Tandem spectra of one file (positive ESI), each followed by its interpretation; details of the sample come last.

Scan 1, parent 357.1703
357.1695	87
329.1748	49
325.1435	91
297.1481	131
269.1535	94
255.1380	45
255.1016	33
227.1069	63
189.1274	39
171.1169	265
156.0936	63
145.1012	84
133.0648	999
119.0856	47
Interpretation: Composition C21H25O5+; not identified further. RT = 4.6 min.
Peaks:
  357.1695 C21H25O5+ (precursor)
  329.1748 C20H25O4+ loss of CO
  325.1435 C20H21O4+ loss of CH4O
  297.1481 C19H21O3+ loss of C2H4O2
  269.1535 C18H21O2+ loss of C3H4O3
  255.1380 C17H19O2+
  227.1069 C15H15O2+
  171.1169 C13H15+
  145.1012 C11H13+
  133.0648 C9H9O+
  119.0856 C9H11+

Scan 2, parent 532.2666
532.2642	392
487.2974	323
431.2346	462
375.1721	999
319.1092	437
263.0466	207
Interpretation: Not annotated. RT = 6.1 min

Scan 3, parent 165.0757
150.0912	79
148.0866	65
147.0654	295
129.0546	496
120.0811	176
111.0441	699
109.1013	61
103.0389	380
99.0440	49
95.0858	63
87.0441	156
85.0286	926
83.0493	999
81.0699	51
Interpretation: Precursor ion composition C6H13O5+; no structure assigned. RT = 4.6 min.
Peaks:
  147.0654 C6H11O4+ loss of H2O
  129.0546 C6H9O3+ loss of 2 H2O
  111.0441 C6H7O2+ loss of 3 H2O
  103.0389 C4H7O3+ loss of C2H6O2
  99.0440 C5H7O2+ loss of CH6O3
  87.0441 C4H7O2+ loss of C2H6O3
  85.0286 C4H5O2+ loss of C2H8O3
  83.0493 C5H7O+ loss of CH6O4

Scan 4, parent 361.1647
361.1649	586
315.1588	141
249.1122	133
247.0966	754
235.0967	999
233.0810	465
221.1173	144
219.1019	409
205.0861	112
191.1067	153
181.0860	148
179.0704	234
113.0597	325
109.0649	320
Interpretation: Composition C20H25O6+; not identified further. RT = 4.4 min.
Peaks:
  361.1649 C20H25O6+ (precursor)
  315.1588 C19H23O4+ loss of CH2O2
  249.1122 C14H17O4+
  247.0966 C14H15O4+
  235.0967 C13H15O4+
  233.0810 C13H13O4+
  221.1173 C13H17O3+
  219.1019 C13H15O3+
  205.0861 C12H13O3+
  191.1067 C12H15O2+
  181.0860 C10H13O3+
  179.0704 C10H11O3+
  113.0597 C6H9O2+
  109.0649 C7H9O+

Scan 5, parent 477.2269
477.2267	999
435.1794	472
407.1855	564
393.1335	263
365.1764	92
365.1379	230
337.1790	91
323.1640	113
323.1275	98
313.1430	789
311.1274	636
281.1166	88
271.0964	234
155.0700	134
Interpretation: Ion formula probably C29H33O6+. RT = 5.7 min.
Peaks:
  477.2267 C29H33O6+ (precursor)
  435.1794 C26H27O6+ loss of C3H6
  407.1855 C25H27O5+ loss of C4H6O
  393.1335 C23H21O6+ loss of C6H12
  365.1764 C23H25O4+
  365.1379 C22H21O5+
  337.1790 C22H25O3+
  323.1640 C21H23O3+
  323.1275 C20H19O4+
  313.1430 C19H21O4+
  311.1274 C19H19O4+
  281.1166 C18H17O3+
  271.0964 C16H15O4+
  155.0700 C8H11O3+

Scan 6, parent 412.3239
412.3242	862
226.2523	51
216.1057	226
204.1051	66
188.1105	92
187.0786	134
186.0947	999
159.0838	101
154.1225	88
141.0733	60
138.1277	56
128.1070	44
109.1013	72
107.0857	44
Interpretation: Formula C24H45NO2S ([M+H]+), rings plus double bonds: 3. No structure assigned. RT = 6.8 min.
Peaks:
  412.3242 C24H46NO2S+ (precursor)
  226.2523 C15H32N+
  216.1057 C10H18NO2S+
  204.1051 C9H18NO2S+
  188.1105 C9H18NOS+
  187.0786 C9H15O2S+
  186.0947 C9H16NOS+
  159.0838 C8H15OS+
  154.1225 C9H16NO+
  141.0733 C8H13S+
  138.1277 C9H16N+
  128.1070 C7H14NO+
  109.1013 C8H13+
  107.0857 C8H11+

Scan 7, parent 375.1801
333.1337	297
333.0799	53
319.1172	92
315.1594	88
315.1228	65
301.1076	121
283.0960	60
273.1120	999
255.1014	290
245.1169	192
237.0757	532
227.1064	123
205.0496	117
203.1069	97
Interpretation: Composition C21H27O6+; not identified further. RT = 4.6 min.
Peaks:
  333.1337 C18H21O6+ loss of C3H6
  319.1172 C17H19O6+ loss of C4H8
  315.1594 C19H23O4+ loss of C2H4O2
  315.1228 C18H19O5+ loss of C3H8O
  301.1076 C17H17O5+ loss of C4H10O
  273.1120 C16H17O4+
  255.1014 C16H15O3+
  245.1169 C15H17O3+
  237.0757 C12H13O5+
  227.1064 C15H15O2+
  205.0496 C11H9O4+
  203.1069 C13H15O2+

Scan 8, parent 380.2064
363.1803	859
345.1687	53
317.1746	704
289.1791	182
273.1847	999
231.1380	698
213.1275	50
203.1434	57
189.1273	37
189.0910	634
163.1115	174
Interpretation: C20H30NO6+; most likely C20H26O6 as [M+NH4]+. No structure assigned. RT = 3.8 min.
Peaks:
  363.1803 C20H27O6+ loss of NH3
  345.1687 C20H25O5+ loss of H2O + NH3
  317.1746 C19H25O4+ loss of CH5NO2
  289.1791 C18H25O3+ loss of C2H5NO3
  273.1847 C18H25O2+
  231.1380 C15H19O2+
  213.1275 C15H17O+
  203.1434 C14H19O+
  189.0910 C12H13O2+
  163.1115 C11H15O+

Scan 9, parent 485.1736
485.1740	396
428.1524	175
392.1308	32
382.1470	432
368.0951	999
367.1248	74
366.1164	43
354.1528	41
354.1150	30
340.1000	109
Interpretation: C25H29N2O6S+; most likely C25H28N2O6S as [M+H]+. No structure assigned. Likely class: Carboxylic acids and derivatives. RT = 4.8 min.
Peaks:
  485.1740 C25H29N2O6S+ (precursor)
  428.1524 C23H26NO5S+ loss of C2H3NO
  382.1470 C22H24NO3S+
  368.0951 C20H18NO4S+
  367.1248 C24H19N2S+
  366.1164 C21H20NO3S+
  354.1528 C21H24NO2S+
  340.1000 C19H18NO3S+

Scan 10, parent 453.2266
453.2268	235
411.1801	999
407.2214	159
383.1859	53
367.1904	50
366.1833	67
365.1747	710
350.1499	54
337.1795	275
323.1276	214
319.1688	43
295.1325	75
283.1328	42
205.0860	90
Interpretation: Composition C27H33O6+; not identified further. RT = 4.9 min.
Peaks:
  453.2268 C27H33O6+ (precursor)
  411.1801 C24H27O6+ loss of C3H6
  407.2214 C26H31O4+ loss of CH2O2
  383.1859 C23H27O5+ loss of C4H6O
  367.1904 C23H27O4+ loss of C4H6O2
  365.1747 C23H25O4+ loss of C4H8O2
  337.1795 C22H25O3+
  323.1276 C20H19O4+
  319.1688 C22H23O2+
  295.1325 C19H19O3+
  283.1328 C18H19O3+
  205.0860 C12H13O3+

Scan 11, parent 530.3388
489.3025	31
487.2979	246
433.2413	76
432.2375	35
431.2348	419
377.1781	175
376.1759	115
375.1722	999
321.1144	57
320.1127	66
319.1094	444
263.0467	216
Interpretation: Unknown. RT = 5.8 min

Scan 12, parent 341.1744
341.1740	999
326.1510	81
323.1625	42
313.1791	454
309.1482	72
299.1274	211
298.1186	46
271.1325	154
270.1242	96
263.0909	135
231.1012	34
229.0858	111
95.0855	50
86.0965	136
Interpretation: Formula only (level 4): ion C21H25O4+; adduct uncertain. RT = 5.1 min.
Peaks:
  341.1740 C21H25O4+ (precursor)
  326.1510 C20H22O4+•
  313.1791 C20H25O3+ loss of CO
  309.1482 C20H21O3+ loss of CH4O
  299.1274 C18H19O4+ loss of C3H6
  271.1325 C17H19O3+ loss of C4H6O
  270.1242 C17H18O3+•
  231.1012 C14H15O3+
  229.0858 C14H13O3+
  95.0855 C7H11+

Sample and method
Sample origin: Homo sapiens
MS platform: Q Exactive
Study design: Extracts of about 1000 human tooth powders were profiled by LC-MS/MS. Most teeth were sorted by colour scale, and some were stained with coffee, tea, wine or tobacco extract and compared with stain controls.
Material: tooth powder
Extract: methanol-water (1:1)
Method: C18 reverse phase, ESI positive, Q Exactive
Clinical group: no disease reported
Title: phase2 1000 teeth
